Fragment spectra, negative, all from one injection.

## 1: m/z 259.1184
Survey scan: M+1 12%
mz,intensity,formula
259.1193,999,precursor
87.0086,750,C3H3O3-
59.0138,514,C2H3O2-
99.0453,280,C5H7O2-
57.0346,234,C3H5O-
111.0812,166,C7H11O-
108.0170,157,
113.0606,136,C6H9O2-
153.9325,120,
217.0450,118,
What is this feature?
The ion is C12H19O6-. Retention 539 s. CE 30.

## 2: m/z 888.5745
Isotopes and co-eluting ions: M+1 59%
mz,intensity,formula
303.2330,999,C20H31O2-
814.5392,122,C47H77NO8P-
259.2430,71,C19H31-
304.2362,66,
528.3092,58,C27H47NO7P-
168.0430,40,
224.0692,27,
815.5417,25,
305.2481,24,
301.2173,22,
Annotation?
Head-group and chain ions give phosphatidylcholine: PC 20:4_20:4, C48H80NO8P, [M+CH3COO]-. Chain lengths come from the fragments; sn-positions and double-bond positions are open. Retention 539 s. CE 30.

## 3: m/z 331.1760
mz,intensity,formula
59.0138,999,C2H3O2-
87.0088,113,C3H3O3-
271.1183,111,C13H19O6-
57.0345,110,C3H5O-
231.1251,97,
113.0608,79,C6H9O2-
50.0005,78,
132.1492,74,
Annotation?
The ion is C16H27O7-. Retention 536 s. CE 30.

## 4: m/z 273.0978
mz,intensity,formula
213.0773,999,C10H13O5-
59.0139,961,C2H3O2-
273.0983,543,precursor
87.0089,505,C3H3O3-
169.0864,291,C9H13O3-
73.0298,266,C3H5O2-
57.0346,204,C3H5O-
246.8607,200,
158.1052,194,
What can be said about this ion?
The ion is C12H17O7-. Retention 536 s. CE 30.

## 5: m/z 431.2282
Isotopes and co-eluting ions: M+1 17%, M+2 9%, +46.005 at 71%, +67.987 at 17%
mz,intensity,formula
59.0139,999,C2H3O2-
87.0089,641,C3H3O3-
113.0612,381,C6H9O2-
102.1136,308,
377.8701,249,
101.0444,242,
What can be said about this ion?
The ion is C21H35O9-. Retention 536 s. CE 30.

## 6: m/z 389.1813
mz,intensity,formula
59.0138,999,C2H3O2-
87.0082,127,C3H3O3-
97.0661,80,C6H9O-
233.7553,76,
278.8246,71,
107.9599,68,
Annotation?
The ion is C18H29O9-. Retention 538 s. CE 30.

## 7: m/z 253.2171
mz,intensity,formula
253.2179,999,precursor
209.1549,811,C13H21O2-
171.1018,165,
50.9205,132,
60.0598,122,
100.1374,110,
59.0336,109,
What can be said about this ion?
The ion is C16H29O2-. Possibly formed in the source. Retention 536 s. CE 30.

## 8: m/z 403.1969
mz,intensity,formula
59.0139,999,C2H3O2-
113.0612,345,C6H9O2-
276.8790,233,
97.0657,227,C6H9O-
89.0250,200,C3H5O3-
83.0992,189,
306.6646,175,
Best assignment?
The ion is C19H31O9-. Retention 538 s. CE 30.

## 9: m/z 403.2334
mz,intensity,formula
59.0138,999,C2H3O2-
57.0346,243,C3H5O-
97.0664,205,C6H9O-
311.9459,188,
Annotation?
The ion is C20H35O8-. Retention 537 s. CE 30.

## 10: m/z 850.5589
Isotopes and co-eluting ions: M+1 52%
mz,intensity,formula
301.2173,999,C20H29O2-
267.2329,592,C17H31O2-
776.5235,269,C44H75NO8P-
257.2274,175,C19H29-
492.3096,113,C24H47NO7P-
302.2206,70,
168.0431,57,C4H11NO4P-
777.5273,55,
224.0693,40,C7H15NO5P-
268.2364,39,
203.1806,33,
474.2983,23,
Which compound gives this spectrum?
Lipid: PC 17:1_20:5 (C45H78NO8P, [M+CH3COO]-). Retention 536 s. CE 30.

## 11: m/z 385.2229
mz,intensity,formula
59.0139,999,C2H3O2-
113.0602,574,C6H9O2-
52.0611,401,
What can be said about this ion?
The ion is C20H33O7-. Retention 535 s. CE 30.

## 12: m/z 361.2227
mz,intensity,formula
59.0136,999,C2H3O2-
113.0608,175,C6H9O2-
81.0964,160,
53.0668,151,
Annotation?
The ion is C18H33O7-. Retention 538 s. CE 30.

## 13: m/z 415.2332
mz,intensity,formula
59.0139,999,C2H3O2-
415.2317,322,precursor
87.0086,249,C3H3O3-
143.0720,211,C7H11O3-
368.8745,170,
182.8475,160,
Best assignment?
The ion is C21H35O8-. Retention 538 s. CE 30.

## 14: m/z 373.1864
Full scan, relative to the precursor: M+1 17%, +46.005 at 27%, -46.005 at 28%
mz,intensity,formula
59.0138,999,C2H3O2-
87.0090,261,C3H3O3-
373.1837,240,precursor
Annotation?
The ion is C18H29O8-. Retention 536 s. CE 30.

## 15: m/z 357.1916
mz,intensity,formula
59.0138,999,C2H3O2-
87.0087,343,C3H3O3-
357.1903,341,precursor
143.0710,305,C7H11O3-
52.0075,174,
Annotation?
The ion is C18H29O7-. Retention 535 s. CE 30.

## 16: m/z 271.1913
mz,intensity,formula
271.1923,999,precursor
59.0138,489,C2H3O2-
87.0090,427,C3H3O3-
183.1036,370,C10H15O3-
What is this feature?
The ion is C15H27O4-. Retention 538 s. CE 30.

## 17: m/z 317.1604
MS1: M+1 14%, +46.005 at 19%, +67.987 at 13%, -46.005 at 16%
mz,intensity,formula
59.0137,999,C2H3O2-
99.0452,528,C5H7O2-
317.1612,499,precursor
87.0086,400,C3H3O3-
57.0346,168,C3H5O-
71.0142,160,C3H3O2-
160.9544,143,
What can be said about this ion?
The ion is C15H25O7-. Retention 538 s. CE 30.

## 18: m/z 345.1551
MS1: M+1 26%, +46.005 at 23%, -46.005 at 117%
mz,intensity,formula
59.0138,999,C2H3O2-
87.0090,163,C3H3O3-
345.1523,162,precursor
57.0344,133,C3H5O-
105.0816,110,
Best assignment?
The ion is C16H25O8-. Retention 538 s. CE 30.

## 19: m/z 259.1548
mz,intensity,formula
87.0087,999,C3H3O3-
59.0139,522,C2H3O2-
259.1556,471,precursor
99.0452,180,C5H7O2-
143.0710,171,C7H11O3-
111.0817,171,C7H11O-
73.0294,130,C3H5O2-
175.8068,114,
Which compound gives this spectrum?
The ion is C13H23O5-. Retention 535 s. CE 30.

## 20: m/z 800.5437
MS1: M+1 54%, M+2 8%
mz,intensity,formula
277.2172,999,C18H29O2-
251.2015,904,C16H27O2-
726.5025,371,
267.2329,308,C17H31O2-
241.2166,289,C15H29O2-
168.0449,78,C11H6NO-
279.2325,78,C18H31O2-
252.2074,73,
520.7764,58,
652.9193,57,
530.6601,53,
What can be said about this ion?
Ion formula probably C43H79NO10P-. Retention 536 s. CE 30.

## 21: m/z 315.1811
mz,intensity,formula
59.0138,999,C2H3O2-
315.1824,355,precursor
87.0089,334,C3H3O3-
99.0453,159,C5H7O2-
206.9045,136,
90.0892,134,
Best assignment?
The ion is C16H27O6-. Retention 537 s. CE 30.

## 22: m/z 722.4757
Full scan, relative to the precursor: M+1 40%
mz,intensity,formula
301.2176,999,C20H29O2-
241.2171,681,C15H29O2-
257.2290,175,
722.4742,142,precursor
438.2662,123,
302.2196,112,
269.2505,111,
688.6147,91,
196.0399,82,
140.0112,72,C2H7NO4P-
587.0856,71,
241.2417,67,
87.0086,66,C3H3O3-
184.8347,60,
Annotation?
Level 3: PE 15:0_20:5 | C40H70NO8P | [M-H]-. Retention 538 s. CE 30.

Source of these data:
Source: Caenorhabditis elegans
MS platform: Thermo Orbitrap ID-X Tribrid
Run details: method: negative mode lipidomics, C18; medium: NGM plates with OP50, 51 mM NaCl; genotype: osm-8(dr170) ptr-23(dr180) double mutant; time: day 1 adult; material: whole worms (day 1 adults); chromatography: Reversed phase; Thermo Accucore Vanquish C18+ UHPLC (100 x 2.1mm, 1.5um)
Dataset: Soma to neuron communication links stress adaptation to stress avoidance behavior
